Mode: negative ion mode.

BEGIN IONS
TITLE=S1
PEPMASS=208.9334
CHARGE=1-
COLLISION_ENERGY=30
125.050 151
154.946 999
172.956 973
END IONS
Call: Ion formula C7H4Cl3O-; adduct and structure open. Retention 137 s.

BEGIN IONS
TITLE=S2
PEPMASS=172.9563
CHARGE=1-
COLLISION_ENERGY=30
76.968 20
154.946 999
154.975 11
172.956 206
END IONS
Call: Ion formula C7H3Cl2O-; adduct and structure open. Possibly formed in the source. Retention 89 s.

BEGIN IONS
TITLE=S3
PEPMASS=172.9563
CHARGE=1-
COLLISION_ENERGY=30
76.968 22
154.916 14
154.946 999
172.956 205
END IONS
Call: Ion formula C7H3Cl2O-; adduct and structure open. Possibly formed in the source. Retention 98 s.

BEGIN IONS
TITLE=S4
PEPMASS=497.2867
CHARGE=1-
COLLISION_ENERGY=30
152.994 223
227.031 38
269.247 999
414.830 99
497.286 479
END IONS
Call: Peaks explained: 269.247 C17H33O2-, 152.994 C3H6O5P-. Likely formula C23H47O9P ([M-H]-, ion C23H46O9P-). Retention 78 s.

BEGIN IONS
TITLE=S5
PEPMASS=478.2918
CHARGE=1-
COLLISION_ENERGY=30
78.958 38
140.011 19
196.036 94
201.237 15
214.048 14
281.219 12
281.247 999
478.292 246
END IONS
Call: Assigned ions: 281.247 C18H33O2-, 196.036 C5H11NO5P-. Fragments are those of a lysophosphatidylethanolamine. Mass fits LPE 18:1, C23H46NO7P, as [M-H]-. Retention 97 s.

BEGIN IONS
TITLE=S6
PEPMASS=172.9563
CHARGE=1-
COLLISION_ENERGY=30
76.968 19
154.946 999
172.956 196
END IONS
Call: Ion formula C7H3Cl2O-; adduct and structure open. Possibly formed in the source. Retention 113 s.

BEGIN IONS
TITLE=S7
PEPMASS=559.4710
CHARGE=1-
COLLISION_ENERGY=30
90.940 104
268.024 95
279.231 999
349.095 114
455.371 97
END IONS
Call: Ion formula C36H63O4-; adduct and structure open. Retention 119 s.

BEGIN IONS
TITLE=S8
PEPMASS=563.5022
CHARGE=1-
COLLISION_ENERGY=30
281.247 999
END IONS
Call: Ion formula C36H67O4-; adduct and structure open. Another ion of the same compound would help confirm this. Retention 151 s.

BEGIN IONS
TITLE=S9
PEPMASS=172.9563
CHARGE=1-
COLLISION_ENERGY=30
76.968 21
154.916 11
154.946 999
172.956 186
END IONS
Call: Ion formula C7H3Cl2O-; adduct and structure open. Possibly formed in the source. Retention 100 s.

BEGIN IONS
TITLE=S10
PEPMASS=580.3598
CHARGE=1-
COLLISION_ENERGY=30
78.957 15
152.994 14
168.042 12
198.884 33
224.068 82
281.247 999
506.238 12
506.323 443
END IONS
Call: Assigned ions: 506.323 C25H49NO7P-, 281.247 C18H33O2-. Ion formula C28H55NO9P-; adduct and structure open. Retention 92 s.

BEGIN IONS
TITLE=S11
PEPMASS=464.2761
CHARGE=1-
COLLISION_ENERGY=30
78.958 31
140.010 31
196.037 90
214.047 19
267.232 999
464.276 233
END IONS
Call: Peaks explained: 267.232 C17H31O2-, 196.037 C5H11NO5P-. Fragments are those of a lysophosphatidylethanolamine. Mass fits LPE 17:1, C22H44NO7P, as [M-H]-. The chain is known only by its carbons and double bonds. Retention 74 s.

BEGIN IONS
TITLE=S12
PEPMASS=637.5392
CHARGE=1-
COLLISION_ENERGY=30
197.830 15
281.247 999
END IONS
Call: Ion formula C39H73O6-; adduct and structure open. Retention 161 s.

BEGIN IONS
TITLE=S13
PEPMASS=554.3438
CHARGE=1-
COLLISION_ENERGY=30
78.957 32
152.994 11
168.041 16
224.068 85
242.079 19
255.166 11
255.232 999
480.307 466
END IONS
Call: Peaks explained: 480.307 C23H47NO7P-, 255.232 C16H31O2-. Ion formula C26H53NO9P-; adduct and structure open. Class: Glycerophospholipids. Retention 83 s.

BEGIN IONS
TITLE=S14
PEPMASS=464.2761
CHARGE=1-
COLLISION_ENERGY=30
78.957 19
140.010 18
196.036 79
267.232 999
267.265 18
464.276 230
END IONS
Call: Lipid: LPE 17:1 (C22H44NO7P, [M-H]-). Retention 79 s.

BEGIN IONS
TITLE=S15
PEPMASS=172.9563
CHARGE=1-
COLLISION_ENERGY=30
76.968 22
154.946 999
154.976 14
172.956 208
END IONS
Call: Ion formula C7H3Cl2O-; adduct and structure open. Possibly formed in the source. Retention 110 s.

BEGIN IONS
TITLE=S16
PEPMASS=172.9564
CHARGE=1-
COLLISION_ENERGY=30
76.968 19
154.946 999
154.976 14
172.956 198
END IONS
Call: Ion formula C7H3Cl2O-; adduct and structure open. Possibly formed in the source. Retention 158 s.

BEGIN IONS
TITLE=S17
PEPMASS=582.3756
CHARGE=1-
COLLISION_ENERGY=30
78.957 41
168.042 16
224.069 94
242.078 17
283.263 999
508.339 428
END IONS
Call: Assigned ions: 508.339 C25H51NO7P-, 283.263 C18H35O2-, 242.078 C7H17NO6P-, 224.069 C7H15NO5P-, 168.042 C4H11NO4P-. Lipid LPC 18:0 (C26H54NO7P, [M+CH3COO]-), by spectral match. Retention 129 s.

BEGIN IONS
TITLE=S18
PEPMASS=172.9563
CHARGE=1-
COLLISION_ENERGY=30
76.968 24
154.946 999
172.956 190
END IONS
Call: Ion formula C7H3Cl2O-; adduct and structure open. Possibly formed in the source. Retention 86 s.

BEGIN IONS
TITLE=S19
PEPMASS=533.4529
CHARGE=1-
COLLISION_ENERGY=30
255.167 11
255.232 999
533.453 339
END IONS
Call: Ion formula C32H62NaO4-; adduct and structure open. Another ion of the same compound would help confirm this. Retention 139 s.

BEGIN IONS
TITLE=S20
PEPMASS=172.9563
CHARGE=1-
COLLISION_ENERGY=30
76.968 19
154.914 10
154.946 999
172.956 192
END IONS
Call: Ion formula C7H3Cl2O-; adduct and structure open. Possibly formed in the source. Retention 81 s.

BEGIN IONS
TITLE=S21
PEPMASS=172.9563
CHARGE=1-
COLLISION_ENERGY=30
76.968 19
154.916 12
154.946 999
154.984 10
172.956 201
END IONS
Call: Ion formula C7H3Cl2O-; adduct and structure open. Possibly formed in the source. Retention 133 s.

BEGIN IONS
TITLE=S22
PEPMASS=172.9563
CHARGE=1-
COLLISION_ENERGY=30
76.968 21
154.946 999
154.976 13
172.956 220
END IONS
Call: Ion formula C7H3Cl2O-; adduct and structure open. Possibly formed in the source. Retention 84 s.

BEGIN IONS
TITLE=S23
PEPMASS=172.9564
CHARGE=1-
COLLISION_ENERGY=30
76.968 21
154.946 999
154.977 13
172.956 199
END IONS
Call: Ion formula C7H3Cl2O-; adduct and structure open. Possibly formed in the source. Retention 135 s.

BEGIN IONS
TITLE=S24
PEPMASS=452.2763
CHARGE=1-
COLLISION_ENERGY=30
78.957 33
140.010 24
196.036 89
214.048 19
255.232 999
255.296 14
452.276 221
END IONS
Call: Fragments: 255.232 C16H31O2-, 196.036 C5H11NO5P-. LPE 16:0, C21H44NO7P, [M-H]-; lysophosphatidylethanolamine by its class-specific fragments. Retention 85 s.

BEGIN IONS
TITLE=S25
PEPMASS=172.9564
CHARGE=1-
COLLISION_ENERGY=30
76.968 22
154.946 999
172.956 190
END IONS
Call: Ion formula C7H3Cl2O-; adduct and structure open. Possibly formed in the source. Retention 138 s.

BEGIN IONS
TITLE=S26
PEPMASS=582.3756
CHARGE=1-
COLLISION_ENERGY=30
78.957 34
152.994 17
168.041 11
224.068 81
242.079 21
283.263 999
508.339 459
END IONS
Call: LPC 18:0, C26H54NO7P, [M+CH3COO]- (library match). Retention 134 s.

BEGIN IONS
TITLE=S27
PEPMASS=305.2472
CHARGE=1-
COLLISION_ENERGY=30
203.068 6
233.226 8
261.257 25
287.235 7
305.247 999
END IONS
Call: Peaks explained: 261.257 C19H33-, 233.226 C17H29-. Likely formula C20H34O2 ([M-H]-, ion C20H33O2-). Retention 141 s.

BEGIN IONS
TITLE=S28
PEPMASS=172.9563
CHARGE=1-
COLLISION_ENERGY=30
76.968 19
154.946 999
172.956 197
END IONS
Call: Ion formula C7H3Cl2O-; adduct and structure open. Possibly formed in the source. Retention 108 s.

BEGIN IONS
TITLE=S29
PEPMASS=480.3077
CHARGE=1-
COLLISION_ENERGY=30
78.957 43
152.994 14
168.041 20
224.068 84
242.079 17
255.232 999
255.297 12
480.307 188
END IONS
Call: Main product ions: 255.232 C16H31O2-, 224.068 C7H15NO5P-. Ion formula C23H47NO7P-; adduct and structure open. Retention 84 s.

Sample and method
Instrument: Thermo Q Exactive Plus Orbitrap
Sample: method: CSH, negative mode; run type: pooled QC; material: Jejunum
Project: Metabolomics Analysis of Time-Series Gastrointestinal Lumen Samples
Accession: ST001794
